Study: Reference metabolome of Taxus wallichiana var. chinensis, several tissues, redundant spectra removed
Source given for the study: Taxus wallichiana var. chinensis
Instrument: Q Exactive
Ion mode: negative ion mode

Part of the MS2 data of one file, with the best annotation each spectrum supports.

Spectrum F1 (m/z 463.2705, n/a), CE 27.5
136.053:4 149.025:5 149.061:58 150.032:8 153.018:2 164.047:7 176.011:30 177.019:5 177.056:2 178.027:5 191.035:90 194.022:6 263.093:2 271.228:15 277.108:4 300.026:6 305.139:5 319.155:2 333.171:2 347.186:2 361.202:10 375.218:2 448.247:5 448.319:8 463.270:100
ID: Likely formula C26H40O7 ([M-H]-, ion C26H39O7-). Estimated probability 0.99.
Possible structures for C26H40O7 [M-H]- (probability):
  COc1cc(C=CC(=O)OCCCCCCCCCCCCCCCC(=O)O)cc(O)c1O (in silico): 0.16
  something else: 0.84
Annotated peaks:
  149.025 = C8H5O3-
  149.061 = C9H9O2-
  177.019 = C9H5O4-
  191.035 = C10H7O4-
  271.228 = C16H31O3-
  277.108 = C15H17O5-
  361.202 = C21H29O5-
  463.270 = precursor

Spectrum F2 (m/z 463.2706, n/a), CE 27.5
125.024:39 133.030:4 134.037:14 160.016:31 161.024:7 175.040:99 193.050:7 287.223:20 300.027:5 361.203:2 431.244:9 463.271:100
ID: The ion is C26H39O7-. Class: Cinnamic acids and derivatives. Estimated probability 1.00.
Annotated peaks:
  125.024 = C6H5O3-
  134.037 = C8H6O2-•
  161.024 = C9H5O3-
  175.040 = C10H7O3-
  193.050 = C10H9O4-
  287.223 = C16H31O4-
  431.244 = C25H35O6- (loss of CH4O)
  463.271 = precursor

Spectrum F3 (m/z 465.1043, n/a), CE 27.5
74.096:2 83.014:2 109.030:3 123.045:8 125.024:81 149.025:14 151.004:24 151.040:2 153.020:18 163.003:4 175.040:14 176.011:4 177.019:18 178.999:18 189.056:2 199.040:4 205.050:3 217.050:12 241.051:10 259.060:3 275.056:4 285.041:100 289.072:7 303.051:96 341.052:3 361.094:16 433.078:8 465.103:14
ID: Tentative: Taxifolin 7-glucoside (C21H22O12, [M-H]-), O=C1c2c(O)cc(OC3OC(CO)C(O)C(O)C3O)cc2OC(c2ccc(O)c(O)c2)C1O, or a close isomer.
Annotated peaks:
  83.014 = C4H3O2-
  109.030 = C6H5O2-
  123.045 = C7H7O2-
  125.024 = C6H5O3-
  149.025 = C8H5O3-
  151.040 = C8H7O3-
  153.020 = C7H5O4-
  175.040 = C10H7O3-
  177.019 = C9H5O4-
  189.056 = C11H9O3-
  199.040 = C12H7O3-
  217.050 = C12H9O4-
  241.051 = C14H9O4-
  275.056 = C14H11O6-
  285.041 = C15H9O6-
  303.051 = C15H11O7-
  341.052 = C14H13O10-
  465.103 = precursor

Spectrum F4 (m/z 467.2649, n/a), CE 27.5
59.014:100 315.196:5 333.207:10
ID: The ion is C25H39O8-. Class: Fatty Acyls. Estimated probability 0.99.
Annotated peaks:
  59.014 = C2H3O2-
  315.196 = C20H27O3-
  333.207 = C20H29O4-

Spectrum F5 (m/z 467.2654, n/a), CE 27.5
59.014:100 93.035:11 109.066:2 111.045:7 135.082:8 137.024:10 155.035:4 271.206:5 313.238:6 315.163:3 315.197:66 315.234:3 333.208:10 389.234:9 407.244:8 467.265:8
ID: The ion is C25H39O8-. Class: Fatty Acyls. Estimated probability 0.99.
Annotated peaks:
  59.014 = C2H3O2-
  93.035 = C6H5O-
  111.045 = C6H7O2-
  135.082 = C9H11O-
  137.024 = C7H5O3-
  155.035 = C7H7O4-
  271.206 = C19H27O-
  313.238 = C18H33O4-
  315.197 = C20H27O3-
  333.208 = C20H29O4-
  389.234 = C23H33O5- (loss of C2H6O3)
  407.244 = C23H35O6- (loss of C2H4O2)
  467.265 = precursor

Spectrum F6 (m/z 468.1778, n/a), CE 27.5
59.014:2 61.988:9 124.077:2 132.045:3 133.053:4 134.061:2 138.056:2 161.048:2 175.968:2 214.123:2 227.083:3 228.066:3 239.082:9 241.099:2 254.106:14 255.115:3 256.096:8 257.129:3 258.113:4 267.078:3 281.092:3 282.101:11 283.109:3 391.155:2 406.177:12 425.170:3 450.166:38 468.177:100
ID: The ion is C24H26N3O7-. Estimated probability 0.98.
Annotated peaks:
  59.014 = C2H3O2-
  124.077 = C7H10NO-
  132.045 = C8H6NO-
  134.061 = C8H8NO-
  138.056 = C7H8NO2-
  214.123 = C14H16NO-
  227.083 = C13H11N2O2-
  228.066 = C13H10NO3-
  239.082 = C14H11N2O2-
  241.099 = C14H13N2O2-
  254.106 = C15H14N2O2-•
  255.115 = C15H15N2O2-
  256.096 = C12H16O6-•
  257.129 = C15H17N2O2-
  258.113 = C15H16NO3-
  267.078 = C15H11N2O3-
  282.101 = C16H14N2O3-•
  283.109 = C16H15N2O3-
  406.177 = C23H24N3O4- (loss of CH2O3)
  450.166 = C24H24N3O6- (loss of H2O)
  468.177 = precursor

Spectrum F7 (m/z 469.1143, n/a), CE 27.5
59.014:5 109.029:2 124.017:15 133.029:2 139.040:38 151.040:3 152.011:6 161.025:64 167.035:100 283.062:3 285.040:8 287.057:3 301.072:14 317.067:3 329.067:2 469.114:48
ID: Ion formula probably C24H21O10-. Estimated probability 0.64.
Annotated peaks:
  59.014 = C2H3O2-
  124.017 = C6H4O3-•
  139.040 = C7H7O3-
  161.025 = C9H5O3-
  167.035 = C8H7O4-
  285.040 = C15H9O6-
  301.072 = C16H13O6-
  469.114 = precursor

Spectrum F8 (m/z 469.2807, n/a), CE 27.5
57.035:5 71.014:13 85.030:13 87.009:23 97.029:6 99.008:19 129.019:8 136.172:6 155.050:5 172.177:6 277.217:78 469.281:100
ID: Likely formula C25H42O8 ([M-H]-, ion C25H41O8-). Estimated probability 0.95.
Annotated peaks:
  57.035 = C3H5O-
  71.014 = C3H3O2-
  85.030 = C4H5O2-
  87.009 = C3H3O3-
  97.029 = C5H5O2-
  99.008 = C4H3O3-
  129.019 = C5H5O4-
  155.050 = C11H7O-
  277.217 = C18H29O2-
  469.281 = precursor

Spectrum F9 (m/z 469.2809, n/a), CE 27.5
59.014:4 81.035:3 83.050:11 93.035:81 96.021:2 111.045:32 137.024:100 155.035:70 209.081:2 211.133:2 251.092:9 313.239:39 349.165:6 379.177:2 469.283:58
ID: Ion formula probably C25H41O8-. Estimated probability 0.88.
Annotated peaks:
  83.050 = C5H7O-
  93.035 = C6H5O-
  111.045 = C6H7O2-
  137.024 = C7H5O3-
  155.035 = C7H7O4-
  251.092 = C13H15O5-
  313.239 = C18H33O4-
  469.283 = precursor

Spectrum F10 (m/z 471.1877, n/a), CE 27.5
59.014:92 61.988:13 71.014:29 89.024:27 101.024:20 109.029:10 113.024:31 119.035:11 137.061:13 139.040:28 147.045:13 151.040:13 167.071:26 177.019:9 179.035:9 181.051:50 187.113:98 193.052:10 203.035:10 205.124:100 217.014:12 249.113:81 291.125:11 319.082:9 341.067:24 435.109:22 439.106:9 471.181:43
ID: Ion formula probably C22H31O11-. Estimated probability 0.83.
Annotated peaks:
  59.014 = C2H3O2-
  71.014 = C3H3O2-
  89.024 = C3H5O3-
  101.024 = C4H5O3-
  109.029 = C6H5O2-
  113.024 = C5H5O3-
  119.035 = C4H7O4-
  137.061 = C8H9O2-
  139.040 = C7H7O3-
  147.045 = C9H7O2-
  151.040 = C8H7O3-
  167.071 = C9H11O3-
  177.019 = C9H5O4-
  179.035 = C9H7O4-
  181.051 = C9H9O4-
  187.113 = C13H15O-
  193.052 = C10H9O4-
  203.035 = C11H7O4-
  205.124 = C13H17O2-
  249.113 = C14H17O4-
  291.125 = C16H19O5-

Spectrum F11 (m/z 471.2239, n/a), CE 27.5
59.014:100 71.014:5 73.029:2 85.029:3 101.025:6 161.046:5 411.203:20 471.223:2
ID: Precursor ion composition C23H35O10-; no structure assigned.
Annotated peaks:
  59.014 = C2H3O2-
  71.014 = C3H3O2-
  101.025 = C4H5O3-
  161.046 = C6H9O5-
  411.203 = C21H31O8- (loss of C2H4O2)
  471.223 = precursor

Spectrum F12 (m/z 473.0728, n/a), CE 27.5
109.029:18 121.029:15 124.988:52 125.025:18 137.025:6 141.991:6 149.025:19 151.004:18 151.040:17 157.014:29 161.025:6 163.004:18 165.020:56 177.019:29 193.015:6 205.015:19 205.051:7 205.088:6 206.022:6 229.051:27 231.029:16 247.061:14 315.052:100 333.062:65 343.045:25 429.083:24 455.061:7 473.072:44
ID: Likely formula C22H18O12 ([M-H]-, ion C22H17O12-). Estimated probability 0.99.
Annotated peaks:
  109.029 = C6H5O2-
  121.029 = C7H5O2-
  125.025 = C6H5O3-
  137.025 = C7H5O3-
  149.025 = C8H5O3-
  151.040 = C8H7O3-
  157.014 = C6H5O5-
  161.025 = C9H5O3-
  165.020 = C8H5O4-
  177.019 = C9H5O4-
  193.015 = C9H5O5-
  205.051 = C11H9O4-
  229.051 = C13H9O4-
  231.029 = C12H7O5-
  247.061 = C13H11O5-
  315.052 = C16H11O7-
  333.062 = C16H13O8-
  429.083 = C21H17O10- (loss of CO2)
  455.061 = C22H15O11- (loss of H2O)
  473.072 = precursor

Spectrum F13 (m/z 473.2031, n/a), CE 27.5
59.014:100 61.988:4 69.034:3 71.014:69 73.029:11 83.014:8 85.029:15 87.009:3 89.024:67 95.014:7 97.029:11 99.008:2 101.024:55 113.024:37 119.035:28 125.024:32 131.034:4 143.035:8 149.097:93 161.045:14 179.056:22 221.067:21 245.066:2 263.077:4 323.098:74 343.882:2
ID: The ion is C22H33O11-. Estimated probability 1.00.
Annotated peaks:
  59.014 = C2H3O2-
  71.014 = C3H3O2-
  73.029 = C3H5O2-
  83.014 = C4H3O2-
  85.029 = C4H5O2-
  89.024 = C3H5O3-
  95.014 = C5H3O2-
  97.029 = C5H5O2-
  101.024 = C4H5O3-
  113.024 = C5H5O3-
  119.035 = C4H7O4-
  125.024 = C6H5O3-
  143.035 = C6H7O4-
  149.097 = C10H13O-
  161.045 = C6H9O5-
  179.056 = C6H11O6-
  221.067 = C8H13O7-
  323.098 = C12H19O10-

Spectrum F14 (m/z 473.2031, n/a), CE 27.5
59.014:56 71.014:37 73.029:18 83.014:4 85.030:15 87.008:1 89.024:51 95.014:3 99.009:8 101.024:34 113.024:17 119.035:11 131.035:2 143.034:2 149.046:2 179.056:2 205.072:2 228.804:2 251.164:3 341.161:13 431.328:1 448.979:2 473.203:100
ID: The ion is C22H33O11-. Estimated probability 1.00.
Annotated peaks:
  59.014 = C2H3O2-
  71.014 = C3H3O2-
  73.029 = C3H5O2-
  83.014 = C4H3O2-
  85.030 = C4H5O2-
  89.024 = C3H5O3-
  95.014 = C5H3O2-
  99.009 = C4H3O3-
  101.024 = C4H5O3-
  113.024 = C5H5O3-
  119.035 = C4H7O4-
  341.161 = C17H25O7-
  473.203 = precursor

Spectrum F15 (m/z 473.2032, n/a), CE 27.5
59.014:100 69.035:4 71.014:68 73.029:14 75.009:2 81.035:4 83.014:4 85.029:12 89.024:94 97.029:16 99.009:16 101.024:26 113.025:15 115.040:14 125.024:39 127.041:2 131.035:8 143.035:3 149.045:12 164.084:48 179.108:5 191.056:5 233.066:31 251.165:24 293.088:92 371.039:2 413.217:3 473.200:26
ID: Likely formula C22H34O11 ([M-H]-, ion C22H33O11-). Estimated probability 0.99.
Possible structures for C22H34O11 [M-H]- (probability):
  COc1cc(C(C)C)c(OC2OC(COC3OCC(O)(CO)C3O)C(O)C(O)C2O)cc1C (in silico): 0.13
  COc1cc(C)c(OC2OC(COC3OCC(O)(CO)C3O)C(O)C(O)C2O)cc1C(C)C (in silico): 0.07
  something else: 0.80
Annotated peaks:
  59.014 = C2H3O2-
  69.035 = C4H5O-
  71.014 = C3H3O2-
  73.029 = C3H5O2-
  81.035 = C5H5O-
  85.029 = C4H5O2-
  89.024 = C3H5O3-
  97.029 = C5H5O2-
  99.009 = C4H3O3-
  101.024 = C4H5O3-
  113.025 = C5H5O3-
  115.040 = C5H7O3-
  125.024 = C6H5O3-
  131.035 = C5H7O4-
  149.045 = C5H9O5-
  164.084 = C10H12O2-•
  179.108 = C11H15O2-
  191.056 = C7H11O6-
  233.066 = C9H13O7-
  251.165 = C15H23O3-
  293.088 = C11H17O9-
  473.200 = precursor

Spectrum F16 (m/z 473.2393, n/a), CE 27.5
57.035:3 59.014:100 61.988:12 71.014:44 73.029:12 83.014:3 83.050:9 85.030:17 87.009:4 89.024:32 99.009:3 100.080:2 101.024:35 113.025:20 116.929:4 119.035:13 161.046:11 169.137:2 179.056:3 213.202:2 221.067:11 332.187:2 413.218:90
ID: The ion is C23H37O10-. Class: Prenol lipids. Estimated probability 0.99.
Annotated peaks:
  59.014 = C2H3O2-
  71.014 = C3H3O2-
  73.029 = C3H5O2-
  83.050 = C5H7O-
  85.030 = C4H5O2-
  89.024 = C3H5O3-
  101.024 = C4H5O3-
  113.025 = C5H5O3-
  119.035 = C4H7O4-
  161.046 = C6H9O5-
  221.067 = C8H13O7-
  413.218 = C21H33O8- (loss of C2H4O2)

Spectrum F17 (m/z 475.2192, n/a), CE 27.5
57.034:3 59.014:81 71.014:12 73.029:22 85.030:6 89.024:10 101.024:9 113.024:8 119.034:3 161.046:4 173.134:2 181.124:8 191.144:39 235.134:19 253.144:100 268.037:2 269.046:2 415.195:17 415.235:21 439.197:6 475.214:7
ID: The ion is C22H35O11-. Estimated probability 0.91.
Annotated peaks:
  59.014 = C2H3O2-
  71.014 = C3H3O2-
  73.029 = C3H5O2-
  85.030 = C4H5O2-
  89.024 = C3H5O3-
  101.024 = C4H5O3-
  113.024 = C5H5O3-
  181.124 = C11H17O2-
  191.144 = C13H19O-
  235.134 = C14H19O3-
  253.144 = C14H21O4-
  439.197 = C22H31O9- (loss of 2 H2O)
  475.214 = precursor

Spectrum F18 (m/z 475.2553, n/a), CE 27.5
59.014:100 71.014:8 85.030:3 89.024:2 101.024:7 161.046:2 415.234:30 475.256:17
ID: The ion is C23H39O10-. Estimated probability 0.99.
Annotated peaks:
  59.014 = C2H3O2-
  71.014 = C3H3O2-
  101.024 = C4H5O3-
  415.234 = C21H35O8- (loss of C2H4O2)
  475.256 = precursor

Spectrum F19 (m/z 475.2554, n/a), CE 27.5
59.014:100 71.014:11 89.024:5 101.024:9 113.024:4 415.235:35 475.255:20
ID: The ion is C23H39O10-. Estimated probability 0.99.
Annotated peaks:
  59.014 = C2H3O2-
  71.014 = C3H3O2-
  89.024 = C3H5O3-
  101.024 = C4H5O3-
  113.024 = C5H5O3-
  415.235 = C21H35O8- (loss of C2H4O2)
  475.255 = precursor

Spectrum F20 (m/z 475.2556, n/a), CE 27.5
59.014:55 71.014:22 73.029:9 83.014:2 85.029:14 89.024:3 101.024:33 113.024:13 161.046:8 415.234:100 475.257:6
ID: The ion is C23H39O10-. Estimated probability 0.99.
Annotated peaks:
  59.014 = C2H3O2-
  71.014 = C3H3O2-
  73.029 = C3H5O2-
  85.029 = C4H5O2-
  101.024 = C4H5O3-
  113.024 = C5H5O3-
  161.046 = C6H9O5-
  415.234 = C21H35O8- (loss of C2H4O2)
  475.257 = precursor

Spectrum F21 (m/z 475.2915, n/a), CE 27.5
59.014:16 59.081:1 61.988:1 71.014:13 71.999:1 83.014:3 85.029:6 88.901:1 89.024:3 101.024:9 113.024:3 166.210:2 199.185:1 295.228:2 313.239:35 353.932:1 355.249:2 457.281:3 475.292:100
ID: Likely formula C24H44O9 ([M-H]-, ion C24H43O9-). Class: Fatty Acyls. Estimated probability 0.96.
Possible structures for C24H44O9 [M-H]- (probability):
  CCCCCC(OC1OC(CO)C(O)C(O)C1O)C(O)CC=CCCCCCCCC(=O)O (in silico): 0.11
  something else: 0.89
Annotated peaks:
  59.014 = C2H3O2-
  71.014 = C3H3O2-
  83.014 = C4H3O2-
  85.029 = C4H5O2-
  89.024 = C3H5O3-
  101.024 = C4H5O3-
  113.024 = C5H5O3-
  295.228 = C18H31O3-
  313.239 = C18H33O4-
  355.249 = C20H35O5-
  457.281 = C24H41O8- (loss of H2O)
  475.292 = precursor

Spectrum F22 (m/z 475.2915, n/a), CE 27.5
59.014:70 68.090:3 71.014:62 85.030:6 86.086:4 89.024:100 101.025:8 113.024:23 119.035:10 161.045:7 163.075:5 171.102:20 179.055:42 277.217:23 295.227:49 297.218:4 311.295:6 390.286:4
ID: Ion formula probably C24H43O9-. Estimated probability 0.68.
Annotated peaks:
  59.014 = C2H3O2-
  71.014 = C3H3O2-
  85.030 = C4H5O2-
  89.024 = C3H5O3-
  101.025 = C4H5O3-
  113.024 = C5H5O3-
  119.035 = C4H7O4-
  161.045 = C6H9O5-
  171.102 = C9H15O3-
  179.055 = C6H11O6-
  277.217 = C18H29O2-
  295.227 = C18H31O3-
  311.295 = C20H39O2-
